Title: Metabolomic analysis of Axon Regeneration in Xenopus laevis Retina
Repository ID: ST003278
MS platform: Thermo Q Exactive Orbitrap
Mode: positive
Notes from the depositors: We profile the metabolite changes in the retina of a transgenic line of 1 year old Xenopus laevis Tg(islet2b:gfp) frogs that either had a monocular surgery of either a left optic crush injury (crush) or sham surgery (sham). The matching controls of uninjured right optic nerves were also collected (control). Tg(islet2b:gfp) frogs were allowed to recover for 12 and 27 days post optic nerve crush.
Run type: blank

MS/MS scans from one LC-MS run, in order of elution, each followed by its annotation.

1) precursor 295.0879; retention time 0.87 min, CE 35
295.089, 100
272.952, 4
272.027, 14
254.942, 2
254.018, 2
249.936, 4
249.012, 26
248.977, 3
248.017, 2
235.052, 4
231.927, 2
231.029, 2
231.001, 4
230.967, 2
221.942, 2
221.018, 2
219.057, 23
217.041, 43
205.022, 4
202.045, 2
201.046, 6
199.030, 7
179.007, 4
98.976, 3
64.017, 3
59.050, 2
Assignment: Ion C18H16O2P+, likely [M+H]+ of C18H15O2P; structure open. Class: Benzene and substituted derivatives.
Structure candidates for C18H15O2P [M+H]+, most likely first: O=P(c1ccccc1)(c1ccccc1)c1ccccc1O 37%; Phenol, 4-(diphenylphosphinyl)-, O=P(c1ccccc1)(c1ccccc1)c1ccc(O)cc1 4%; c1ccc(P2(c3ccccc3)(c3ccccc3)OO2)cc1 3%; something else 56%
Assigned peaks: 295.089 = C18H16O2P+ (precursor); 219.057 = C12H12O2P+ loss of C6H4; 217.041 = C12H10O2P+ loss of C6H6

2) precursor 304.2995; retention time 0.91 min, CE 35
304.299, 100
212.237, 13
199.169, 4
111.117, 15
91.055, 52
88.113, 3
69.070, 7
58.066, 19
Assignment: [M]+ of C21H38N: Benzododecinium, CCCCCCCCCCCC[N+](C)(C)Cc1ccccc1, or an isomer much like it. Class: Benzene and substituted derivatives.
Structure candidates for C21H38N [M]+, most likely first: Benzododecinium, CCCCCCCCCCCC[N+](C)(C)Cc1ccccc1 93%; something else 7%
Assigned peaks: 304.299 = C21H38N+ (precursor); 212.237 = C14H30N+ loss of C7H8; 111.117 = C8H15+; 91.055 = C7H7+; 88.113 = C5H14N+; 69.070 = C5H9+; 58.066 = C3H8N+

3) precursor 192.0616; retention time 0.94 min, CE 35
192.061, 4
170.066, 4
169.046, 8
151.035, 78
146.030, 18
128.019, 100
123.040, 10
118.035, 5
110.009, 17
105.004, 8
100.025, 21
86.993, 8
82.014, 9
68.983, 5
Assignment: Unassigned.

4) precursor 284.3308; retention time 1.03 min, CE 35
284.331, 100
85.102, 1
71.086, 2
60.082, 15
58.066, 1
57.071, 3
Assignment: Ion C19H42N+, likely [M]+ of C19H42N; structure open. Class: Organonitrogen compounds.
Structure candidates for C19H42N [M]+, most likely first: cetrimonium, CCCCCCCCCCCCCCCC[N+](C)(C)C 14%; something else 86%
Assigned peaks: 284.331 = C19H42N+ (precursor); 85.102 = C6H13+; 71.086 = C5H11+; 60.082 = C3H10N+; 58.066 = C3H8N+; 57.071 = C4H9+

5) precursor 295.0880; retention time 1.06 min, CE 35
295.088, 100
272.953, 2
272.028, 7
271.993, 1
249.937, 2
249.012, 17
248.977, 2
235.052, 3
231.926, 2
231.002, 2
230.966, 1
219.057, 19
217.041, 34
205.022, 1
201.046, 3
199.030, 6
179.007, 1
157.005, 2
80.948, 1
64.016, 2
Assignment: Ion C18H16O2P+, likely [M+H]+ of C18H15O2P; structure open. Class: Benzene and substituted derivatives.
Structure candidates for C18H15O2P [M+H]+, most likely first: O=P(c1ccccc1)(c1ccccc1)c1ccccc1O 37%; Phenol, 4-(diphenylphosphinyl)-, O=P(c1ccccc1)(c1ccccc1)c1ccc(O)cc1 4%; c1ccc(P2(c3ccccc3)(c3ccccc3)OO2)cc1 3%; something else 56%
Assigned peaks: 295.088 = C18H16O2P+ (precursor); 219.057 = C12H12O2P+ loss of C6H4; 217.041 = C12H10O2P+ loss of C6H6

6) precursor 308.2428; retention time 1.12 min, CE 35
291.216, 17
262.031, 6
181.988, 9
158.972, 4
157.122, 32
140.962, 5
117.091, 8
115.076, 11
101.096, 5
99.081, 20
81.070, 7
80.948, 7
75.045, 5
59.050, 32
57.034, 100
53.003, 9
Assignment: Ion C15H34NO5+, likely [M+NH4]+ of C15H30O5; structure open.
Structure candidates for C15H30O5 [M+NH4]+, most likely first: C=CCOCC(C)OCC(C)OCC(C)OCC(C)O 43%; 2-[2-[2-(2-prop-2-enoxypropoxy)propoxy]propoxy]propan-1-ol, C=CCOC(C)COC(C)COC(C)COC(C)CO 9%; CC1COC(C)COC(C)COC(C)COC(C)CO1 (in silico) 3%; something else 45%
Assigned peaks: 291.216 = C15H31O5+ loss of NH3; 157.122 = C9H17O2+; 117.091 = C6H13O2+; 115.076 = C6H11O2+; 101.096 = C6H13O+; 99.081 = C6H11O+; 81.070 = C6H9+; 75.045 = C3H7O2+; 59.050 = C3H7O+; 57.034 = C3H5O+; 53.003 = C3HO+

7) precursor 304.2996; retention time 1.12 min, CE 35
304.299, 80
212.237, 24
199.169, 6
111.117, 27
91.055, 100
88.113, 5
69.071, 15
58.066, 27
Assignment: [M]+ of C21H38N: Benzododecinium, CCCCCCCCCCCC[N+](C)(C)Cc1ccccc1, or an isomer much like it. Class: Benzene and substituted derivatives.
Structure candidates for C21H38N [M]+, most likely first: Benzododecinium, CCCCCCCCCCCC[N+](C)(C)Cc1ccccc1 93%; something else 7%
Assigned peaks: 304.299 = C21H38N+ (precursor); 212.237 = C14H30N+ loss of C7H8; 111.117 = C8H15+; 91.055 = C7H7+; 88.113 = C5H14N+; 69.071 = C5H9+; 58.066 = C3H8N+

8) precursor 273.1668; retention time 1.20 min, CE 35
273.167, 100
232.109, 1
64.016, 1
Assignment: Ion C12H26NaO5+, likely [M+Na]+ of C12H26O5; structure open. Class: Organooxygen compounds. Another ion of the same compound would help confirm this.

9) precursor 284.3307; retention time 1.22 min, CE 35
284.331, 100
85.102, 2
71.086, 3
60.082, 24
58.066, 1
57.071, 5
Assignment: Ion C19H42N+, likely [M]+ of C19H42N; structure open. Class: Organonitrogen compounds.
Structure candidates for C19H42N [M]+, most likely first: cetrimonium, CCCCCCCCCCCCCCCC[N+](C)(C)C 14%; something else 86%
Assigned peaks: 284.331 = C19H42N+ (precursor); 85.102 = C6H13+; 71.086 = C5H11+; 60.082 = C3H10N+; 58.066 = C3H8N+; 57.071 = C4H9+

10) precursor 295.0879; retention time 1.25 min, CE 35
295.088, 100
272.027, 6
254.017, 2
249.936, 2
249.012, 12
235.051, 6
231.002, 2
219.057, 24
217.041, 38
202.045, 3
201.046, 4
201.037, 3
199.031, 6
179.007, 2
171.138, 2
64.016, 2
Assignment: Ion C18H16O2P+, likely [M+H]+ of C18H15O2P; structure open. Class: Benzene and substituted derivatives.
Structure candidates for C18H15O2P [M+H]+, most likely first: O=P(c1ccccc1)(c1ccccc1)c1ccccc1O 37%; Phenol, 4-(diphenylphosphinyl)-, O=P(c1ccccc1)(c1ccccc1)c1ccc(O)cc1 4%; c1ccc(P2(c3ccccc3)(c3ccccc3)OO2)cc1 3%; something else 56%
Assigned peaks: 295.088 = C18H16O2P+ (precursor); 219.057 = C12H12O2P+ loss of C6H4; 217.041 = C12H10O2P+ loss of C6H6

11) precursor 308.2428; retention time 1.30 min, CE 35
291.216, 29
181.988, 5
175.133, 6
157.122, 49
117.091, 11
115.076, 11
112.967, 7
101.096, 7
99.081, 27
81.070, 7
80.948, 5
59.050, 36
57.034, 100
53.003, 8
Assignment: Ion C15H34NO5+, likely [M+NH4]+ of C15H30O5; structure open.
Structure candidates for C15H30O5 [M+NH4]+, most likely first: C=CCOCC(C)OCC(C)OCC(C)OCC(C)O 43%; 2-[2-[2-(2-prop-2-enoxypropoxy)propoxy]propoxy]propan-1-ol, C=CCOC(C)COC(C)COC(C)COC(C)CO 9%; CC1COC(C)COC(C)COC(C)COC(C)CO1 (in silico) 3%; something else 45%
Assigned peaks: 291.216 = C15H31O5+ loss of NH3; 175.133 = C9H19O3+; 157.122 = C9H17O2+; 117.091 = C6H13O2+; 115.076 = C6H11O2+; 101.096 = C6H13O+; 99.081 = C6H11O+; 81.070 = C6H9+; 59.050 = C3H7O+; 57.034 = C3H5O+; 53.003 = C3HO+

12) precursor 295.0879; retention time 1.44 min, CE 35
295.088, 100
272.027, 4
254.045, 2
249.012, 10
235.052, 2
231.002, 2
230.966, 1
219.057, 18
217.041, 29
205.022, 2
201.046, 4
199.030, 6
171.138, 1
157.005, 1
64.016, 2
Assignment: Ion C18H16O2P+, likely [M+H]+ of C18H15O2P; structure open. Class: Benzene and substituted derivatives.
Structure candidates for C18H15O2P [M+H]+, most likely first: O=P(c1ccccc1)(c1ccccc1)c1ccccc1O 37%; Phenol, 4-(diphenylphosphinyl)-, O=P(c1ccccc1)(c1ccccc1)c1ccc(O)cc1 4%; c1ccc(P2(c3ccccc3)(c3ccccc3)OO2)cc1 3%; something else 56%
Assigned peaks: 295.088 = C18H16O2P+ (precursor); 219.057 = C12H12O2P+ loss of C6H4; 217.041 = C12H10O2P+ loss of C6H6

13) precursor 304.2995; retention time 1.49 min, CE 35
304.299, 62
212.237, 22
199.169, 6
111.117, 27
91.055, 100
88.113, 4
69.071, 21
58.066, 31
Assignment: [M]+ of C21H38N: Benzododecinium, CCCCCCCCCCCC[N+](C)(C)Cc1ccccc1, or an isomer much like it. Class: Benzene and substituted derivatives.
Structure candidates for C21H38N [M]+, most likely first: Benzododecinium, CCCCCCCCCCCC[N+](C)(C)Cc1ccccc1 93%; something else 7%
Assigned peaks: 304.299 = C21H38N+ (precursor); 212.237 = C14H30N+ loss of C7H8; 111.117 = C8H15+; 91.055 = C7H7+; 88.113 = C5H14N+; 69.071 = C5H9+; 58.066 = C3H8N+

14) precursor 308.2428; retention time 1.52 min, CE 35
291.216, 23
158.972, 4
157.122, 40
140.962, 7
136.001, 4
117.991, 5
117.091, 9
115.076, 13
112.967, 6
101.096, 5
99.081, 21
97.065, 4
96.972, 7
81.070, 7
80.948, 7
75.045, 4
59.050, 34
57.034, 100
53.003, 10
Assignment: Ion C15H34NO5+, likely [M+NH4]+ of C15H30O5; structure open.
Structure candidates for C15H30O5 [M+NH4]+, most likely first: C=CCOCC(C)OCC(C)OCC(C)OCC(C)O 43%; 2-[2-[2-(2-prop-2-enoxypropoxy)propoxy]propoxy]propan-1-ol, C=CCOC(C)COC(C)COC(C)COC(C)CO 9%; CC1COC(C)COC(C)COC(C)COC(C)CO1 (in silico) 3%; something else 45%
Assigned peaks: 157.122 = C9H17O2+; 117.091 = C6H13O2+; 115.076 = C6H11O2+; 101.096 = C6H13O+; 99.081 = C6H11O+; 97.065 = C6H9O+; 81.070 = C6H9+; 75.045 = C3H7O2+; 59.050 = C3H7O+; 57.034 = C3H5O+; 53.003 = C3HO+

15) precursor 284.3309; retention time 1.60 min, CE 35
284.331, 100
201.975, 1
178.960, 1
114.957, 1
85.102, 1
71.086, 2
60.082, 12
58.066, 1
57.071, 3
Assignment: Ion C19H42N+, likely [M]+ of C19H42N; structure open. Class: Organonitrogen compounds.
Structure candidates for C19H42N [M]+, most likely first: cetrimonium, CCCCCCCCCCCCCCCC[N+](C)(C)C 14%; something else 86%
Assigned peaks: 284.331 = C19H42N+ (precursor); 85.102 = C6H13+; 71.086 = C5H11+; 60.082 = C3H10N+; 58.066 = C3H8N+; 57.071 = C4H9+

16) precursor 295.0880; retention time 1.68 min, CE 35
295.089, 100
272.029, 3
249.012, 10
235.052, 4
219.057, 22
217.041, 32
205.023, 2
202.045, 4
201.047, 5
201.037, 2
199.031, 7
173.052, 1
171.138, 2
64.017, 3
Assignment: Ion C18H16O2P+, likely [M+H]+ of C18H15O2P; structure open. Class: Benzene and substituted derivatives.
Structure candidates for C18H15O2P [M+H]+, most likely first: O=P(c1ccccc1)(c1ccccc1)c1ccccc1O 37%; Phenol, 4-(diphenylphosphinyl)-, O=P(c1ccccc1)(c1ccccc1)c1ccc(O)cc1 4%; c1ccc(P2(c3ccccc3)(c3ccccc3)OO2)cc1 3%; something else 56%
Assigned peaks: 295.089 = C18H16O2P+ (precursor); 219.057 = C12H12O2P+ loss of C6H4; 217.041 = C12H10O2P+ loss of C6H6

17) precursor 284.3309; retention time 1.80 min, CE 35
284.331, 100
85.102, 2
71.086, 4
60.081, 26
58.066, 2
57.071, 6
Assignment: Ion C19H42N+, likely [M]+ of C19H42N; structure open. Class: Organonitrogen compounds.
Structure candidates for C19H42N [M]+, most likely first: cetrimonium, CCCCCCCCCCCCCCCC[N+](C)(C)C 14%; something else 86%
Assigned peaks: 284.331 = C19H42N+ (precursor); 85.102 = C6H13+; 71.086 = C5H11+; 60.081 = C3H10N+; 58.066 = C3H8N+; 57.071 = C4H9+

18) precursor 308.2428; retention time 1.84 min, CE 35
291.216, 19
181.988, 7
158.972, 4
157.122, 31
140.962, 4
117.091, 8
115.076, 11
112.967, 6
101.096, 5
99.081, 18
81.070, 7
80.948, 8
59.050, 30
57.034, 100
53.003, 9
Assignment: Ion C15H34NO5+, likely [M+NH4]+ of C15H30O5; structure open.
Structure candidates for C15H30O5 [M+NH4]+, most likely first: C=CCOCC(C)OCC(C)OCC(C)OCC(C)O 43%; 2-[2-[2-(2-prop-2-enoxypropoxy)propoxy]propoxy]propan-1-ol, C=CCOC(C)COC(C)COC(C)COC(C)CO 9%; CC1COC(C)COC(C)COC(C)COC(C)CO1 (in silico) 3%; something else 45%
Assigned peaks: 291.216 = C15H31O5+ loss of NH3; 157.122 = C9H17O2+; 117.091 = C6H13O2+; 115.076 = C6H11O2+; 101.096 = C6H13O+; 99.081 = C6H11O+; 81.070 = C6H9+; 59.050 = C3H7O+; 57.034 = C3H5O+; 53.003 = C3HO+
